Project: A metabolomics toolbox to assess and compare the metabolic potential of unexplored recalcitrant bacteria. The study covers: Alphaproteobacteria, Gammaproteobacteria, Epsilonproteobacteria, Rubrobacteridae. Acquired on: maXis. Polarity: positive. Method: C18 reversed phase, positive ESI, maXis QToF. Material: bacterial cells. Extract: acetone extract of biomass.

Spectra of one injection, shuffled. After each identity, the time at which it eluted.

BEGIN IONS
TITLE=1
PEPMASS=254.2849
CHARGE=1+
69.070 8 C5H9+
71.085 2 C5H11+
83.086 10 C6H11+
85.101 2 C6H13+
97.102 8 C7H13+
111.117 2 C8H15+
254.285 100 precursor
END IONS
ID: Ion formula C17H36N+; adduct and structure open. (p = 1.00). Observed at 15.68 min.

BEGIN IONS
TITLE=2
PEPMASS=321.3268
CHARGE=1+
108.081 4 C7H10N+
109.077 12 C6H9N2+
123.092 10 C7H11N2+
124.099 9
137.108 6 C8H13N2+
304.299 2 C21H38N+ loss of NH3
321.327 100 precursor
END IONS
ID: Likely formula C21H40N2 ([M+H]+, ion C21H41N2+). (p = 0.71). Observed at 21.79 min.

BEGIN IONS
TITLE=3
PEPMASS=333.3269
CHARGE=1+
85.997 2
90.977 4
121.076 2 C7H9N2+
122.084 12 C7H10N2+•
123.092 23 C7H11N2+
129.988 14
135.092 6 C8H11N2+
136.099 3 C8H12N2+•
149.107 2 C9H13N2+
197.975 3
333.327 100 precursor
END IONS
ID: Ion formula C22H41N2+; adduct and structure open. (p = 0.96). Observed at 23.42 min.

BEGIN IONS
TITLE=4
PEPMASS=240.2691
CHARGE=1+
69.070 10 C5H9+
83.086 11 C6H11+
97.101 9 C7H13+
111.117 3 C8H15+
240.269 100 precursor
END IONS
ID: Ion formula C16H34N+; adduct and structure open. (p = 1.00). Observed at 14.95 min.

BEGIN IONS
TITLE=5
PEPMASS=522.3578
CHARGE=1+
86.097 15 C5H12N+
98.985 4
125.000 12 C2H6O4P+
184.074 100 C5H15NO4P+
185.077 7
END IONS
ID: Ion formula C26H53NO7P+; adduct and structure open. Class: Glycerophospholipids. (p = 1.00). Observed at 14.25 min.

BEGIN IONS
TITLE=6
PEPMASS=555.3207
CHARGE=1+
177.029 2
233.092 11 C8H19NaO4P+
289.155 100
290.158 14
307.165 2
END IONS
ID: Ion formula C24H54NaO8P2+; adduct and structure open. Class: Organic phosphoric acids and derivatives. (p = 0.98). Observed at 15.14 min.

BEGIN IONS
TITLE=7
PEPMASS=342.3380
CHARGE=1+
70.065 2
226.253 4 C15H32N+
227.257 2
266.285 13 C18H36N+ loss of C3H8O2
267.288 2
284.296 100 C18H38NO+ loss of C3H6O
285.299 21
342.337 2 precursor
END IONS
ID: Likely formula C21H43NO2 ([M+H]+, ion C21H44NO2+). (p = 0.98). Observed at 15.44 min.

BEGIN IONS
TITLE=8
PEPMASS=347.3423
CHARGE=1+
135.092 19 C8H11N2+
136.099 15 C8H12N2+•
149.107 4 C9H13N2+
150.115 6 C9H14N2+•
151.122 17 C9H15N2+
163.123 9 C10H15N2+
177.138 5 C11H17N2+
347.342 100 precursor
END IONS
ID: Ion formula C23H43N2+; adduct and structure open. (p = 0.98). Observed at 23.92 min.

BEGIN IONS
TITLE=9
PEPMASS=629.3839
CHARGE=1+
91.054 47 C7H7+
93.070 39 C7H9+
105.070 62 C8H9+
107.086 60 C8H11+
119.086 84 C9H11+
121.101 28 C9H13+
131.086 40 C10H11+
133.065 29 C9H9O+
133.101 40 C10H13+
135.080 31 C9H11O+
135.117 28 C10H15+
143.086 37 C11H11+
145.101 54 C11H13+
147.117 100 C11H15+
153.091 41 C9H13O2+
156.093 25 C12H12+•
157.101 59 C12H13+
159.117 74 C12H15+
163.076 43 C10H11O2+
169.101 29 C13H13+
171.117 46 C13H15+
173.133 25 C13H17+
177.128 46 C12H17O+
181.101 26 C14H13+
183.117 34 C14H15+
185.133 32 C14H17+
189.128 42 C13H17O+
195.117 41 C15H15+
197.133 37 C15H17+
199.112 34 C14H15O+
201.127 24 C14H17O+
209.133 35 C16H17+
213.128 24 C15H17O+
217.122 30 C14H17O2+
219.138 28 C14H19O2+
223.148 26 C17H19+
END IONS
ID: Ion formula C40H53O6+; adduct and structure open. Class: Prenol lipids. (p = 0.98). Observed at 18.28 min.

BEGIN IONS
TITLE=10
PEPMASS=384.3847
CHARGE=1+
98.097 5 C6H12N+
280.300 34 C19H38N+
281.304 8
298.311 100 C19H40NO+ loss of C5H10O
299.314 21
326.342 8 C21H44NO+ loss of C3H6O
366.372 4 C24H48NO+ loss of H2O
384.385 11 precursor
END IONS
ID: Tentative composition C24H50NO2+. (p = 0.70). Observed at 17.32 min.

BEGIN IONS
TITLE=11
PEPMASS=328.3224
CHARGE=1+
69.070 2
98.097 2
98.984 3
233.093 11
252.270 43 C17H34N+ loss of C3H8O2
253.274 7
270.281 100 C17H36NO+ loss of C3H6O
271.283 20
289.156 39
290.159 2
328.322 3 precursor
END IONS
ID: Ion formula C20H42NO2+; adduct and structure open. (p = 0.98). Observed at 15.13 min.

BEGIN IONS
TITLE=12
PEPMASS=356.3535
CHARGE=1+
70.065 3
240.269 4 C16H34N+
280.300 16 C19H38N+ loss of C3H8O2
281.304 3
298.311 100 C19H40NO+ loss of C3H6O
299.315 21
300.317 2
356.354 2 precursor
END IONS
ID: Likely formula C22H45NO2 ([M+H]+, ion C22H46NO2+). (p = 0.98). Observed at 16.14 min.

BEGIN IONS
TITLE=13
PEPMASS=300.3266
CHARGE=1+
69.070 3
74.096 5 C4H12N+
83.086 3
97.102 4 C7H13+
282.316 100 C19H40N+ loss of H2O
283.320 21
298.348 11
300.327 5 precursor
END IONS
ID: Likely formula C19H41NO ([M+H]+, ion C19H42NO+). (p = 0.98). Observed at 16.71 min.
Structure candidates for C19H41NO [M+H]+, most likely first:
  1-aminononadecan-2-ol, CCCCCCCCCCCCCCCCCC(O)CN (0.12)
  none of these (0.88)

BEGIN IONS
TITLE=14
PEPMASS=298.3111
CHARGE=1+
81.070 5 C6H9+
95.086 6 C7H11+
109.101 5 C8H13+
254.285 6 C17H36N+ loss of C2H4O
270.280 22 C17H36NO+ loss of C2H4
280.301 100 C19H38N+ loss of H2O
281.304 22
282.280 14 C18H36NO+ loss of CH4
298.312 8 precursor
END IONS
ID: Likely formula C19H39NO ([M+H]+, ion C19H40NO+). (p = 0.95). Observed at 15.60 min.
